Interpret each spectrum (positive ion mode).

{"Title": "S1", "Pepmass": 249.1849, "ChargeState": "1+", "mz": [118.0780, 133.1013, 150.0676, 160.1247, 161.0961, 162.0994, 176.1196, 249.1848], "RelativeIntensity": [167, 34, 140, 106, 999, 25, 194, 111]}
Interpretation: Ion formula C16H25O2+; adduct and structure open. Confidence 0.98. Observed at 2002 s.

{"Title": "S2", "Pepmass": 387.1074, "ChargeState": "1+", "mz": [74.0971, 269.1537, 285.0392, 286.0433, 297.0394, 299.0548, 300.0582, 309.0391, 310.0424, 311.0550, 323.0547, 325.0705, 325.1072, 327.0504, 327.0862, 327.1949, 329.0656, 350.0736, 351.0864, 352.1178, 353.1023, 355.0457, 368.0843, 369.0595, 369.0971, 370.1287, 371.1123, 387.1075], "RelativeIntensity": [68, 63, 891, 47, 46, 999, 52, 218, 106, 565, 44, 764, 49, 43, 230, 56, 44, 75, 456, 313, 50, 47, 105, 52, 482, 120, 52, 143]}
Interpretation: Likely formula C20H18O8 ([M+H]+, ion C20H19O8+). Confidence 0.93. Observed at 2002 s.
Structure candidates for C20H18O8 [M+H]+, most likely first: versicolorone, CC(=O)CCC(CO)c1c(O)cc2c(c1O)C(=O)c1c(O)cc(O)cc1C2=O 0.18 | CC1(O)CCC(c2c(O)cc3c(c2O)C(=O)c2c(O)cc(O)cc2C3=O)CO1 0.08 | CC(=O)CCCC(O)c1c(O)cc2c(c1O)C(=O)c1c(O)cc(O)cc1C2=O 0.07 | something else 0.67

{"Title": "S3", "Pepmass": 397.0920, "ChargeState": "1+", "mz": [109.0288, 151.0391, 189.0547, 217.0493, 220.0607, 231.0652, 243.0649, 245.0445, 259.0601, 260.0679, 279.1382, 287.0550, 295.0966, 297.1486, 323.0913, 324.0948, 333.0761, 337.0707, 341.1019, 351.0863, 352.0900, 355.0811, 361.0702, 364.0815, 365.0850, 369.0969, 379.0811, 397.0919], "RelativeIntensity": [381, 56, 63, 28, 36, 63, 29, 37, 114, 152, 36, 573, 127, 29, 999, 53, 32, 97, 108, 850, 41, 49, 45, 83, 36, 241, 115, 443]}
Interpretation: Likely formula C21H16O8 ([M+H]+, ion C21H17O8+). Confidence 0.95. Observed at 2005 s.
Structure candidates for C21H16O8 [M+H]+, most likely first: CC1=CC(=O)C2(O)C(=O)C3=C(O)C(=O)C4=C(Oc5cc(C)cc(O)c5O4)C3(C)C12 0.26 | CC1=CC(=O)C2(O)C(=O)C3=C(O)C(=O)C4=C(Oc5c(O)cc(C)cc5O4)C3(C)C12 0.17 | something else 0.57

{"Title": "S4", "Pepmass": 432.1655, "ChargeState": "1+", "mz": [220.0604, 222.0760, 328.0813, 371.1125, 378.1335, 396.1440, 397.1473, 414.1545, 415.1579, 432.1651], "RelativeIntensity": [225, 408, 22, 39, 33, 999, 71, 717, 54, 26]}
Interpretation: Likely formula C22H25NO8 ([M+H]+, ion C22H26NO8+). Confidence 0.86. Observed at 2010 s.

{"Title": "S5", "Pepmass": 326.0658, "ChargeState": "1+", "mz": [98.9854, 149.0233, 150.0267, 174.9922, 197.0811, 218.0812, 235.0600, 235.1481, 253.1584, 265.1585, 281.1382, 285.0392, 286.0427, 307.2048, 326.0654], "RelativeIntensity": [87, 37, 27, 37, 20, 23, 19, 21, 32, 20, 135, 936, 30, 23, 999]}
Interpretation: Unknown. Observed at 2012 s.

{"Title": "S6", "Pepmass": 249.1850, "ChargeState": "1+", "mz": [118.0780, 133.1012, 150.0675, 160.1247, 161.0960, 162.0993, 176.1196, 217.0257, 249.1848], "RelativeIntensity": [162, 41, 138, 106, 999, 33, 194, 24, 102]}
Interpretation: Ion formula C16H25O2+; adduct and structure open. Confidence 0.98. Observed at 2018 s.

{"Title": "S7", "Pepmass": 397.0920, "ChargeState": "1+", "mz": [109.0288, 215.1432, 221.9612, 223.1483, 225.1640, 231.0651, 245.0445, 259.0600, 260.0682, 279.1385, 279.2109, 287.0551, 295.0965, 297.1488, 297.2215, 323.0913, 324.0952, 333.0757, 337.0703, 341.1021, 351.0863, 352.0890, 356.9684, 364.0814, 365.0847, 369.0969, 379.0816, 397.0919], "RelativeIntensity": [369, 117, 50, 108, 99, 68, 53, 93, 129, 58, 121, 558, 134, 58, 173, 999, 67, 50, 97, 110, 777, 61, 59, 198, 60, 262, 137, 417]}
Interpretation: Ion formula C21H17O8+; adduct and structure open. Confidence 0.99. Observed at 2023 s.

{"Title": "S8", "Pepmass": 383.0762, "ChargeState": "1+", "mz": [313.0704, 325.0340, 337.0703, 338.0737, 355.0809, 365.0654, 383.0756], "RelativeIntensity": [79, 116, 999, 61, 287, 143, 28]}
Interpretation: Ion formula C20H15O8+; adduct and structure open. Confidence 0.98. Observed at 2025 s.

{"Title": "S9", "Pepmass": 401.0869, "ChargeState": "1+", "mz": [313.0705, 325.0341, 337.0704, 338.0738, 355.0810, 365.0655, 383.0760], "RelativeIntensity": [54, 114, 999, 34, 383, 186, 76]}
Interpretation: Ion formula C20H17O9+; adduct and structure open. Class: Anthracenes. Confidence 1.00. Observed at 2026 s.

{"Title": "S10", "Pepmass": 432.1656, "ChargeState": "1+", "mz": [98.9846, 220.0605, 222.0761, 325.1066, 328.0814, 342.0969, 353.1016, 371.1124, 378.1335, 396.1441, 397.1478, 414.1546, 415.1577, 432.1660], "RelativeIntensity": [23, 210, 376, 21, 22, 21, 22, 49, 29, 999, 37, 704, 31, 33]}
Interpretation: Likely formula C22H25NO8 ([M+H]+, ion C22H26NO8+). Confidence 0.86. Observed at 2026 s.

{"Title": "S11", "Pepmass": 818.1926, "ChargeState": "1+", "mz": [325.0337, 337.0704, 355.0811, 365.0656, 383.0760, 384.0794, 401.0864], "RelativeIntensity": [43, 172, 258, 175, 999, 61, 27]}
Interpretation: Likely formula C20H16O9 ([2M+NH4]+, ion C40H36NO18+). Another ion of the same compound would help confirm this. Confidence 0.91. Observed at 2027 s.

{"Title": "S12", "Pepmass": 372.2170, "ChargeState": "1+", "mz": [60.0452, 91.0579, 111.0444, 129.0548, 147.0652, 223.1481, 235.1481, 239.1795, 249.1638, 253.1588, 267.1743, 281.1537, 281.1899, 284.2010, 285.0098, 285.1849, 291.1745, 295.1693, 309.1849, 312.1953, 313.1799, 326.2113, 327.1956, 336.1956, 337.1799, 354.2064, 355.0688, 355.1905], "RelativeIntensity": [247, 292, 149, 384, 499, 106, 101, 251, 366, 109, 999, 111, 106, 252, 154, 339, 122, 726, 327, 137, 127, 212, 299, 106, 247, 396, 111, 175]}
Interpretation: Ion formula C22H30NO4+; adduct and structure open. Confidence 0.99. Observed at 2030 s.

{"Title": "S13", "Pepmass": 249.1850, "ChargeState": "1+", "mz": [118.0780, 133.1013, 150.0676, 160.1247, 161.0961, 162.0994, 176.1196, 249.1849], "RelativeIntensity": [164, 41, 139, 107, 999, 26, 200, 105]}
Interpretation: Ion formula C16H25O2+; adduct and structure open. Confidence 0.98. Observed at 2035 s.

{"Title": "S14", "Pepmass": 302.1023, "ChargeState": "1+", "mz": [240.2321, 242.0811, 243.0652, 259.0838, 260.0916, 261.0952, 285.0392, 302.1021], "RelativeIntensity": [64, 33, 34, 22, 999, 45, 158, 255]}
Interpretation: C16H16NO5+ fits the precursor and fragments; [M+H]+ of C16H15NO5. Structure not assigned. Observed at 2037 s.

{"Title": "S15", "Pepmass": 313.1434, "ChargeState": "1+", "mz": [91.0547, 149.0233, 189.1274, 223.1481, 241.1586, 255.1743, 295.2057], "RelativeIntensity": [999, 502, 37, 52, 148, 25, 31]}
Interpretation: Ion formula C19H21O4+; adduct and structure open. Class: Benzene and substituted derivatives. Confidence 1.00. Observed at 2038 s.

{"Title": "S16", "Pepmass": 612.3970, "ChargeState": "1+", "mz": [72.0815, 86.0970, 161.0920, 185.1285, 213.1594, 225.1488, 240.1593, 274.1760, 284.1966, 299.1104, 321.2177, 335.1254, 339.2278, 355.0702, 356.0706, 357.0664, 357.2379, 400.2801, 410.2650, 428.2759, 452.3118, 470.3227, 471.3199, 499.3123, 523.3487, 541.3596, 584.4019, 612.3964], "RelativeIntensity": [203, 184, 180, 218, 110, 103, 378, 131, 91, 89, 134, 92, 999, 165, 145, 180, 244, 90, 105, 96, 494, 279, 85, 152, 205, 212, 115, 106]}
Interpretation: Likely formula C30H53N5O8 ([M+H]+, ion C30H54N5O8+). Class: Peptidomimetics. Confidence 1.00. Observed at 2039 s.

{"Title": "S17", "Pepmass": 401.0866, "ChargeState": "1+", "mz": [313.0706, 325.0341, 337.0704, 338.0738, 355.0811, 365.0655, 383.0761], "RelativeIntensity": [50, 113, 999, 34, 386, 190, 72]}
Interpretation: Ion formula C20H17O9+; adduct and structure open. Class: Anthracenes. Confidence 1.00. Observed at 2042 s.

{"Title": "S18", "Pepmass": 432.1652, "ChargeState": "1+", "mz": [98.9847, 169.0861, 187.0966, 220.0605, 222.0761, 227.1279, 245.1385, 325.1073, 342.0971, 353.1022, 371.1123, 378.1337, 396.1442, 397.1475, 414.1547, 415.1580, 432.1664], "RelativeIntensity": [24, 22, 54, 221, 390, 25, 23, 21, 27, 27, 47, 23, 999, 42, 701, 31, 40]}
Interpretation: Likely formula C22H25NO8 ([M+H]+, ion C22H26NO8+). Confidence 0.86. Observed at 2042 s.

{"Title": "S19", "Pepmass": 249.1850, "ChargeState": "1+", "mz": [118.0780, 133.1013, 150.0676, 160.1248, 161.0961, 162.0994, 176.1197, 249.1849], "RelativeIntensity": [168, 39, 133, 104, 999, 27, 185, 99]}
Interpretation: Ion formula C16H25O2+; adduct and structure open. Confidence 0.98. Observed at 2054 s.

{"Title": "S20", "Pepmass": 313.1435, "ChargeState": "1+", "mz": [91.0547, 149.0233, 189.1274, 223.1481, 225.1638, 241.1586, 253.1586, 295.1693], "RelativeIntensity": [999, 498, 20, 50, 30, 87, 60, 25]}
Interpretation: Ion formula C19H21O4+; adduct and structure open. Class: Benzene and substituted derivatives. Confidence 1.00. Observed at 2055 s.

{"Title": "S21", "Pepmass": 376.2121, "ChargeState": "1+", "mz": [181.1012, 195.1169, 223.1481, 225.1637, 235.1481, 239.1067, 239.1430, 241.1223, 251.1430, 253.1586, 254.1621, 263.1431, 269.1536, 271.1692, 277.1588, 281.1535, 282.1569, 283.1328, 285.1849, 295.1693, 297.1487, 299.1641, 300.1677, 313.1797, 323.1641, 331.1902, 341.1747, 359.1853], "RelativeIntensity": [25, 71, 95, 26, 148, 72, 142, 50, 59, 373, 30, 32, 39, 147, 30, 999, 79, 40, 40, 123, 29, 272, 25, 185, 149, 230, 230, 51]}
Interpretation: Ion formula C21H30NO5+; adduct and structure open. Confidence 0.99. Observed at 2057 s.

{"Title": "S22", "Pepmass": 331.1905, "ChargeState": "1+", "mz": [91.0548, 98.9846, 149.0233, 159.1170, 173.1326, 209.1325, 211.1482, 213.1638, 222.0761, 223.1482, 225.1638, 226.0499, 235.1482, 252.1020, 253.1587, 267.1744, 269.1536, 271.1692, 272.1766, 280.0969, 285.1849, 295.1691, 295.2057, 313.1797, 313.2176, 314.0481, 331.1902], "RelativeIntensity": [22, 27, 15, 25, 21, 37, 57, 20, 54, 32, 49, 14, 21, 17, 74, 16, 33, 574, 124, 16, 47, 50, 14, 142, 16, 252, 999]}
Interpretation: Ion formula C20H27O4+; adduct and structure open. Confidence 0.99. Observed at 2058 s.

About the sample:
Source: Aspergillus nidulans
Acquired on: Q Exactive
Study design: Aspergillus nidulans wild type is compared with a strain in which the histone deacetylase RpdA is knocked down, to see how HDAC loss changes the secondary metabolome. Three biological replicates of each strain were extracted with organic solvent.
Preparation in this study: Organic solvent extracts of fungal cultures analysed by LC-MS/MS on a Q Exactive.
Sample metadata: extract: organic solvent extract; genotype: wild type; strain: FGSC A4
Data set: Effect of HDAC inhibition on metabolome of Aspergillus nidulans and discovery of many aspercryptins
